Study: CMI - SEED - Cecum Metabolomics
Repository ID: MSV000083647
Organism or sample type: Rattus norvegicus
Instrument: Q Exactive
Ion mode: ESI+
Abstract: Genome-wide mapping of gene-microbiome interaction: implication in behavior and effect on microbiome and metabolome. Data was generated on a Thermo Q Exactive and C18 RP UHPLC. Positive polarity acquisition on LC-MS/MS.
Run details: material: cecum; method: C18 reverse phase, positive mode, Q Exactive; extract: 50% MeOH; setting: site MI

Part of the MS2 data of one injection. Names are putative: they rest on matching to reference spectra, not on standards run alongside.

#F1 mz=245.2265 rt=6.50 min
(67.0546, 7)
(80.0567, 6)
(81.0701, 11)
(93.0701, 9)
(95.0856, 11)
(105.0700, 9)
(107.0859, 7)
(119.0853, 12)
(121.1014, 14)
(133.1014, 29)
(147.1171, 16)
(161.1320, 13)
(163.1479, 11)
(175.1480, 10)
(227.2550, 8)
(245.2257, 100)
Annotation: Composition C18H29+; not identified further.
Peaks:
  245.2257 precursor
  175.1480 C13H19+ (loss of C5H10)
  163.1479 C12H19+ (loss of C6H10)
  161.1320 C12H17+ (loss of C6H12)
  147.1171 C11H15+ (loss of C7H14)
  133.1014 C10H13+
  121.1014 C9H13+
  119.0853 C9H11+
  107.0859 C8H11+
  105.0700 C8H9+
  95.0856 C7H11+
  93.0701 C7H9+
  81.0701 C6H9+
  67.0546 C5H7+

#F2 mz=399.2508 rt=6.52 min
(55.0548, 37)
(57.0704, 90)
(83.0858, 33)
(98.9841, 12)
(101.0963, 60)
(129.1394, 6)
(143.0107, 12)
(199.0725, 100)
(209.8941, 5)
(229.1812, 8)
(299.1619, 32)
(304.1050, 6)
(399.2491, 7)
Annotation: C18H39O7P, seen as [M+H]+; assigned to Tri(butoxyethyl)phosphate, CCCCOCCOP(=O)(OCCOCCCC)OCCOCCCC. Class: Organic phosphoric acids and derivatives.
Chance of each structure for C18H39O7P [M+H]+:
  0.97 Tri(butoxyethyl)phosphate, CCCCOCCOP(=O)(OCCOCCCC)OCCOCCCC
  0.03 something else
Peaks:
  399.2491 precursor
  299.1619 C12H28O6P+
  199.0725 C6H16O5P+
  143.0107 C2H8O5P+
  101.0963 C6H13O+
  98.9841 H4O4P+
  83.0858 C6H11+
  57.0704 C4H9+
  55.0548 C4H7+

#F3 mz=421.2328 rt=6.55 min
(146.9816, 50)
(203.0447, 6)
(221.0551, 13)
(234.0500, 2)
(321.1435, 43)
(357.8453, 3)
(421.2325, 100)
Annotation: C18H39NaO7P+; most likely C18H39O7P as [M+Na]+. No structure assigned. Class: Organic phosphoric acids and derivatives.
Chance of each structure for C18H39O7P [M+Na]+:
  0.17 Tri(butoxyethyl)phosphate, CCCCOCCOP(=O)(OCCOCCCC)OCCOCCCC
  0.83 something else
Peaks:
  421.2325 precursor
  321.1435 C12H27NaO6P+
  221.0551 C6H15NaO5P+
  203.0447 C6H13NaO4P+
  146.9816 C2H5NaO4P+

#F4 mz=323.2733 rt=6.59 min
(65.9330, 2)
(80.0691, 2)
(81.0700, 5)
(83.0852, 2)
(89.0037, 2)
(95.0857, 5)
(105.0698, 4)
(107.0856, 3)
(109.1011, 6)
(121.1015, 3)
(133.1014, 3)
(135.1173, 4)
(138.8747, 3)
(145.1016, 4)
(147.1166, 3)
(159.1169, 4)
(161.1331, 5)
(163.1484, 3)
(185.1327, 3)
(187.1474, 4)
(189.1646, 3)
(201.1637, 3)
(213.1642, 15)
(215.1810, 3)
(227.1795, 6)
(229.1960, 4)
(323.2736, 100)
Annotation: Composition C24H35+; not identified further.
Peaks:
  323.2736 precursor
  229.1960 C17H25+ (loss of C7H10)
  227.1795 C17H23+ (loss of C7H12)
  213.1642 C16H21+
  201.1637 C15H21+
  189.1646 C14H21+
  187.1474 C14H19+
  185.1327 C14H17+
  163.1484 C12H19+
  161.1331 C12H17+
  159.1169 C12H15+
  147.1166 C11H15+
  145.1016 C11H13+
  135.1173 C10H15+
  133.1014 C10H13+
  121.1015 C9H13+
  109.1011 C8H13+
  107.0856 C8H11+
  105.0698 C8H9+
  95.0857 C7H11+
  83.0852 C6H11+
  81.0700 C6H9+

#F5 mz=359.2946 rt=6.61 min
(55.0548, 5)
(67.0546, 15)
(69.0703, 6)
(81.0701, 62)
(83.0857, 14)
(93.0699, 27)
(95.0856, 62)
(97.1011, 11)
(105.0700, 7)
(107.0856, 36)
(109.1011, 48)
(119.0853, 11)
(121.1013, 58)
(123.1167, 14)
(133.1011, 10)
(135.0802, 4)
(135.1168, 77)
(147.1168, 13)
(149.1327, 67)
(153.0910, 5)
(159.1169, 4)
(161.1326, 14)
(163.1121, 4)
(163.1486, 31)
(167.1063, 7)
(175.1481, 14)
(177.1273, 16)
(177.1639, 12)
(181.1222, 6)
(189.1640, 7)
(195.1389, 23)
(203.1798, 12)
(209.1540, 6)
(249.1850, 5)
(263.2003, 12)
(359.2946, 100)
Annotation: [M+H-H2O]+, C24H40O3, C1CC2C(CCC3CC(O)CCC32C)C2CCC(C(C)CCC(=O)O)C12C, Lithocholic acid [level 2]. (Steroids and steroid derivatives).
Peaks:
  359.2946 precursor
  263.2003 C17H27O2+ (loss of C7H12)
  249.1850 C16H25O2+
  209.1540 C13H21O2+
  203.1798 C15H23+
  195.1389 C12H19O2+
  189.1640 C14H21+
  181.1222 C11H17O2+
  177.1639 C13H21+
  177.1273 C12H17O+
  175.1481 C13H19+
  167.1063 C10H15O2+
  163.1486 C12H19+
  163.1121 C11H15O+
  161.1326 C12H17+
  159.1169 C12H15+
  153.0910 C9H13O2+
  149.1327 C11H17+
  147.1168 C11H15+
  135.1168 C10H15+
  135.0802 C9H11O+
  133.1011 C10H13+
  123.1167 C9H15+
  121.1013 C9H13+
  119.0853 C9H11+
  109.1011 C8H13+
  107.0856 C8H11+
  105.0700 C8H9+
  97.1011 C7H13+
  95.0856 C7H11+
  93.0699 C7H9+
  83.0857 C6H11+
  81.0701 C6H9+
  69.0703 C5H9+
  67.0546 C5H7+
  55.0548 C4H7+

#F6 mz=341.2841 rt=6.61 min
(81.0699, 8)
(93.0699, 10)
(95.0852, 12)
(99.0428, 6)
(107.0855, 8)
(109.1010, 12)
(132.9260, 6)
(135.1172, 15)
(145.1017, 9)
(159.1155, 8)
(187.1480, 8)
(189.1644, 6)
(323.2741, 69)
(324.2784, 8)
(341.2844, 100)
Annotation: Composition C24H37O+; not identified further. Class: Steroids and steroid derivatives.
Chance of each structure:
  0.04 CC(CCC=O)C1CCC2C3CCC4CC(O)CCC4(C)C3=CCC12C as [M+H-H2O]+
  0.03 CC(=O)CCCC1CCC2C3CC=C4CC(O)CCC4(C)C3CCC12C as [M+H-H2O]+
  0.03 Lithocholic acid, CC(CCC(=O)O)C1CCC2C3CCC4CC(O)CCC4(C)C3CCC12C as [M+H-2H2O]+
  0.90 something else
Peaks:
  341.2844 precursor
  323.2741 C24H35+ (loss of H2O)
  189.1644 C14H21+
  187.1480 C14H19+
  145.1017 C11H13+
  135.1172 C10H15+
  109.1010 C8H13+
  107.0855 C8H11+
  95.0852 C7H11+
  93.0699 C7H9+
  81.0699 C6H9+

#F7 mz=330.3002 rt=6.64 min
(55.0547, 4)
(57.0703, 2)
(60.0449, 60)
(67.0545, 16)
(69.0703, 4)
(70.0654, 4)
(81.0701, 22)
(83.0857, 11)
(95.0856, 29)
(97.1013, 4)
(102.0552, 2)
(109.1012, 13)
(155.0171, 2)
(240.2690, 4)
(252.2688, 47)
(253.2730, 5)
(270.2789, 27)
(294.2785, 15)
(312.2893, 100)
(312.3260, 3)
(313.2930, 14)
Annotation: C19H40NO3+; most likely C19H39NO3 as [M+H]+. No structure assigned. Class: Sphingolipids.
Peaks:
  312.2893 C19H38NO2+ (loss of H2O)
  294.2785 C19H36NO+ (loss of 2 H2O)
  270.2789 C17H36NO+ (loss of C2H4O2)
  252.2688 C17H34N+ (loss of C2H6O3)
  109.1012 C8H13+
  97.1013 C7H13+
  95.0856 C7H11+
  83.0857 C6H11+
  81.0701 C6H9+
  70.0654 C4H8N+
  69.0703 C5H9+
  67.0545 C5H7+
  60.0449 C2H6NO+
  55.0547 C4H7+

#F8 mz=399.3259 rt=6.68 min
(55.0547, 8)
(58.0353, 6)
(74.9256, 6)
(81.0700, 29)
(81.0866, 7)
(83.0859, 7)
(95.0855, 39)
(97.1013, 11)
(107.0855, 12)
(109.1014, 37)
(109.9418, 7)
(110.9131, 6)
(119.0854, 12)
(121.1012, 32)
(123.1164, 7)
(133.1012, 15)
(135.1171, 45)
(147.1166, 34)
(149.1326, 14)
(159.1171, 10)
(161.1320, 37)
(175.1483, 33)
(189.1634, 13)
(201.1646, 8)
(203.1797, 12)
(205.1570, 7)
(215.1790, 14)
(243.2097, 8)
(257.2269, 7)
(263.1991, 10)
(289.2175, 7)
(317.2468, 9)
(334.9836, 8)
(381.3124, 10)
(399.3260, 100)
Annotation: C27H43O2+; most likely C27H46O4 as [M+H-2H2O]+. No structure assigned. Class: Steroids and steroid derivatives.
Chance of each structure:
  0.20 3beta,7beta-Dihydroxy-5beta-cholestan-26-oic acid, CC(CCCC(C)C1CCC2C3C(O)CC4CC(O)CCC4(C)C3CCC12C)C(=O)O as [M+H-2H2O]+
  0.20 3-hydroxy-5-cholestenoic acid, CC(CCCC(C)C1CCC2C3CC=C4CC(O)CCC4(C)C3CCC12C)C(=O)O as [M+H-H2O]+
  0.60 something else
Peaks:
  399.3260 precursor
  317.2468 C21H33O2+ (loss of C6H10)
  289.2175 C19H29O2+
  257.2269 C19H29+
  215.1790 C16H23+
  203.1797 C15H23+
  201.1646 C15H21+
  189.1634 C14H21+
  175.1483 C13H19+
  161.1320 C12H17+
  159.1171 C12H15+
  149.1326 C11H17+
  147.1166 C11H15+
  135.1171 C10H15+
  133.1012 C10H13+
  123.1164 C9H15+
  121.1012 C9H13+
  119.0854 C9H11+
  109.1014 C8H13+
  107.0855 C8H11+
  97.1013 C7H13+
  95.0855 C7H11+
  83.0859 C6H11+
  81.0700 C6H9+
  55.0547 C4H7+

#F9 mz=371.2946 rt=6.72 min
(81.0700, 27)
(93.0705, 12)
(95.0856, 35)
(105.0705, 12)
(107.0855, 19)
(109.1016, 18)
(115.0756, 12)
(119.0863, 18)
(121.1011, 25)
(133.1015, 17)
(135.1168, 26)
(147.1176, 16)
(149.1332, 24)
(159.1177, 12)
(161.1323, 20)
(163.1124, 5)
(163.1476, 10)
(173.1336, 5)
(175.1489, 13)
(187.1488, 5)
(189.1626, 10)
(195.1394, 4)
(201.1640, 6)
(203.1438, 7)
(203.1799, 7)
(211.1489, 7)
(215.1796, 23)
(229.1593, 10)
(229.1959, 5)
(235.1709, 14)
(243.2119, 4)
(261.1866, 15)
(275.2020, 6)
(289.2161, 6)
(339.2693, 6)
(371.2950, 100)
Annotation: Composition C25H39O2+; not identified further. Class: Steroids and steroid derivatives.
Peaks:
  371.2950 precursor
  339.2693 C24H35O+ (loss of CH4O)
  289.2161 C19H29O2+ (loss of C6H10)
  243.2119 C18H27+
  229.1959 C17H25+
  229.1593 C16H21O+
  215.1796 C16H23+
  211.1489 C16H19+
  203.1799 C15H23+
  203.1438 C14H19O+
  201.1640 C15H21+
  187.1488 C14H19+
  175.1489 C13H19+
  163.1476 C12H19+
  163.1124 C11H15O+
  161.1323 C12H17+
  159.1177 C12H15+
  149.1332 C11H17+
  147.1176 C11H15+
  135.1168 C10H15+
  133.1015 C10H13+
  121.1011 C9H13+
  119.0863 C9H11+
  115.0756 C6H11O2+
  109.1016 C8H13+
  107.0855 C8H11+
  105.0705 C8H9+
  95.0856 C7H11+
  93.0705 C7H9+
  81.0700 C6H9+

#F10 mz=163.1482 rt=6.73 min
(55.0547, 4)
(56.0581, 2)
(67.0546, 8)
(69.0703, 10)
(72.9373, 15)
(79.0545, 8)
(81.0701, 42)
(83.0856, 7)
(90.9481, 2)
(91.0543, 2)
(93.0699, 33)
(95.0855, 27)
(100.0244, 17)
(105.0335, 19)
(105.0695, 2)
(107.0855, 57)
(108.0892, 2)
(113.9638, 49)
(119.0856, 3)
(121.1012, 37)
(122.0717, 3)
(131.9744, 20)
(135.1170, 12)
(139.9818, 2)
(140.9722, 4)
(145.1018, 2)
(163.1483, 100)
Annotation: Composition C12H19+; not identified further.
Peaks:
  163.1483 precursor
  135.1170 C10H15+ (loss of C2H4)
  121.1012 C9H13+ (loss of C3H6)
  119.0856 C9H11+ (loss of C3H8)
  107.0855 C8H11+ (loss of C4H8)
  95.0855 C7H11+ (loss of C5H8)
  93.0699 C7H9+ (loss of C5H10)
  83.0856 C6H11+ (loss of C6H8)
  81.0701 C6H9+ (loss of C6H10)
  79.0545 C6H7+ (loss of C6H12)
  69.0703 C5H9+ (loss of C7H10)
  67.0546 C5H7+ (loss of C7H12)
  55.0547 C4H7+

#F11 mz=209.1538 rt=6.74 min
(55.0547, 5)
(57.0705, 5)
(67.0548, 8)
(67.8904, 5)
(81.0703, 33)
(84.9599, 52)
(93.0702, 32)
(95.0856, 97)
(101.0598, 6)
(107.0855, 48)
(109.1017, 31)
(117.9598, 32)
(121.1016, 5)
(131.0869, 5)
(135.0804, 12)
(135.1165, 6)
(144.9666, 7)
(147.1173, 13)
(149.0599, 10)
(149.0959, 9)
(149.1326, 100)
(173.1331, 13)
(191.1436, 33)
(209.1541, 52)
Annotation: Composition C13H21O2+; not identified further.
Peaks:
  209.1541 precursor
  191.1436 C13H19O+ (loss of H2O)
  173.1331 C13H17+ (loss of 2 H2O)
  149.1326 C11H17+ (loss of C2H4O2)
  149.0959 C10H13O+ (loss of C3H8O)
  147.1173 C11H15+ (loss of C2H6O2)
  135.1165 C10H15+ (loss of C3H6O2)
  135.0804 C9H11O+ (loss of C4H10O)
  121.1016 C9H13+ (loss of C4H8O2)
  109.1017 C8H13+
  107.0855 C8H11+
  101.0598 C5H9O2+
  95.0856 C7H11+
  93.0702 C7H9+
  81.0703 C6H9+
  67.0548 C5H7+
  57.0705 C4H9+
  55.0547 C4H7+

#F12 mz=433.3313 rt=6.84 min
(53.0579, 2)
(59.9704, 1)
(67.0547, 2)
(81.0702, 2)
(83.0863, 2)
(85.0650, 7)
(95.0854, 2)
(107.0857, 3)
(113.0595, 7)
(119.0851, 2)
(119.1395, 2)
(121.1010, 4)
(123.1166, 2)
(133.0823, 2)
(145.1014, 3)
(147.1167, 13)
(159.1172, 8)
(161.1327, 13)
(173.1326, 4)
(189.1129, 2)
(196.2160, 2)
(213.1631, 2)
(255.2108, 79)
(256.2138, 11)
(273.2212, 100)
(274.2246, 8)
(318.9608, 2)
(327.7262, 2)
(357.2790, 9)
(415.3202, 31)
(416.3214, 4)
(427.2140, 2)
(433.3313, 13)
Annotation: Composition C27H45O4+; not identified further.
Peaks:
  433.3313 precursor
  415.3202 C27H43O3+ (loss of H2O)
  357.2790 C24H37O2+ (loss of C3H8O2)
  273.2212 C19H29O+
  255.2108 C19H27+
  173.1326 C13H17+
  161.1327 C12H17+
  159.1172 C12H15+
  147.1167 C11H15+
  113.0595 C6H9O2+
  85.0650 C5H9O+

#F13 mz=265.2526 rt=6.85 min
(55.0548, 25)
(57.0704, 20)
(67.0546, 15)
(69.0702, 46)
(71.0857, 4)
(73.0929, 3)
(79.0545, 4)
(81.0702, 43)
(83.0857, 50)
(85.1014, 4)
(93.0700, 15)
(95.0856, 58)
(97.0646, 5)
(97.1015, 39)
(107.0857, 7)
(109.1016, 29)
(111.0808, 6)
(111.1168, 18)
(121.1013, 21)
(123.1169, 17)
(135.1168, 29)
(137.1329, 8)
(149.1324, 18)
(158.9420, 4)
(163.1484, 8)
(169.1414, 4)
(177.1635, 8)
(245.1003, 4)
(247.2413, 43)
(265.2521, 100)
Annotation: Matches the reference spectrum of FA 18:1: C18H34O2, ion [M+H-H2O]+. Class: fatty acid.
Peaks:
  265.2521 precursor
  247.2413 C18H31+ (loss of H2O)
  177.1635 C13H21+ (loss of C5H12O)
  163.1484 C12H19+
  149.1324 C11H17+
  137.1329 C10H17+
  135.1168 C10H15+
  123.1169 C9H15+
  121.1013 C9H13+
  111.1168 C8H15+
  111.0808 C7H11O+
  109.1016 C8H13+
  107.0857 C8H11+
  97.1015 C7H13+
  97.0646 C6H9O+
  95.0856 C7H11+
  93.0700 C7H9+
  85.1014 C6H13+
  83.0857 C6H11+
  81.0702 C6H9+
  79.0545 C6H7+
  71.0857 C5H11+
  69.0702 C5H9+
  67.0546 C5H7+
  57.0704 C4H9+
  55.0548 C4H7+

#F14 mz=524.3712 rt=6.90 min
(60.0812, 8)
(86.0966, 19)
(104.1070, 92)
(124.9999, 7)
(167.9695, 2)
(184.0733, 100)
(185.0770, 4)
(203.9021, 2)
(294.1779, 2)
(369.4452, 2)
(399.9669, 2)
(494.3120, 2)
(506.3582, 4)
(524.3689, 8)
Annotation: lysophosphatidylcholine; LPC 18:0; C26H54NO7P; [M+H]+. The spectrum gives chain length, not branching or attachment site.
Peaks:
  524.3689 precursor
  184.0733 C5H15NO4P+
  124.9999 C2H6O4P+
  104.1070 C5H14NO+
  86.0966 C5H12N+
  60.0812 C3H10N+

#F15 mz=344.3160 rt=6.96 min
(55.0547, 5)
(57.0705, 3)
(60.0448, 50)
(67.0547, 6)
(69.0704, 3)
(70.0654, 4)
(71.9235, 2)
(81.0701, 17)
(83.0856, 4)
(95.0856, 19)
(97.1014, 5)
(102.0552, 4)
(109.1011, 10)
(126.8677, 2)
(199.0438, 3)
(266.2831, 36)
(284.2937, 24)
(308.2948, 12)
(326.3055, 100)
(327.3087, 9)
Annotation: [M+H]+ of Cer 20:0;O2, C20H41NO3.
Peaks:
  326.3055 C20H40NO2+ (loss of H2O)
  308.2948 C20H38NO+ (loss of 2 H2O)
  284.2937 C18H38NO+ (loss of C2H4O2)
  109.1011 C8H13+
  102.0552 C4H8NO2+
  97.1014 C7H13+
  95.0856 C7H11+
  83.0856 C6H11+
  81.0701 C6H9+
  70.0654 C4H8N+
  67.0547 C5H7+
  60.0448 C2H6NO+
  55.0547 C4H7+

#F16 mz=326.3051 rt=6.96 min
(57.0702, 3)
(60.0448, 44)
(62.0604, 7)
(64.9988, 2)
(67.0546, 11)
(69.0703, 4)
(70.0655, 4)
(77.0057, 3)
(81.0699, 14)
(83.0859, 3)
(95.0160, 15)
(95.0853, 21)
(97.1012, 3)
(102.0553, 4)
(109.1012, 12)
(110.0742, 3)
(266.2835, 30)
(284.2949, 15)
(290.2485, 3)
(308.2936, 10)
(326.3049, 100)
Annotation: Composition C20H40NO2+; not identified further.
Peaks:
  326.3049 precursor
  308.2936 C20H38NO+ (loss of H2O)
  284.2949 C18H38NO+ (loss of C2H2O)
  266.2835 C18H36N+ (loss of C2H4O2)
  109.1012 C8H13+
  102.0553 C4H8NO2+
  97.1012 C7H13+
  95.0853 C7H11+
  83.0859 C6H11+
  81.0699 C6H9+
  70.0655 C4H8N+
  69.0703 C5H9+
  67.0546 C5H7+
  62.0604 C2H8NO+
  60.0448 C2H6NO+
  57.0702 C4H9+

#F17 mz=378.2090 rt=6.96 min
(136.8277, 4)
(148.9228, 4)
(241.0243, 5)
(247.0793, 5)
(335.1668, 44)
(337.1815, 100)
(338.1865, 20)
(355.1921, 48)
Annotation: No confident match or formula.

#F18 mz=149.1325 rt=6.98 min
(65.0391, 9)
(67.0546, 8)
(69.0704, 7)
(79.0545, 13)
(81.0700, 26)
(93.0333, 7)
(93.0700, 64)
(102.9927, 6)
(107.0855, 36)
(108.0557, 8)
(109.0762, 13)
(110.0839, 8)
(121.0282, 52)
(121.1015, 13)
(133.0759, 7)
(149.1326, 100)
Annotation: Composition C11H17+; not identified further.
Peaks:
  149.1326 precursor
  121.1015 C9H13+ (loss of C2H4)
  107.0855 C8H11+ (loss of C3H6)
  93.0700 C7H9+ (loss of C4H8)
  81.0700 C6H9+ (loss of C5H8)
  79.0545 C6H7+ (loss of C5H10)
  69.0704 C5H9+ (loss of C6H8)
  67.0546 C5H7+ (loss of C6H10)
  65.0391 C5H5+ (loss of C6H12)
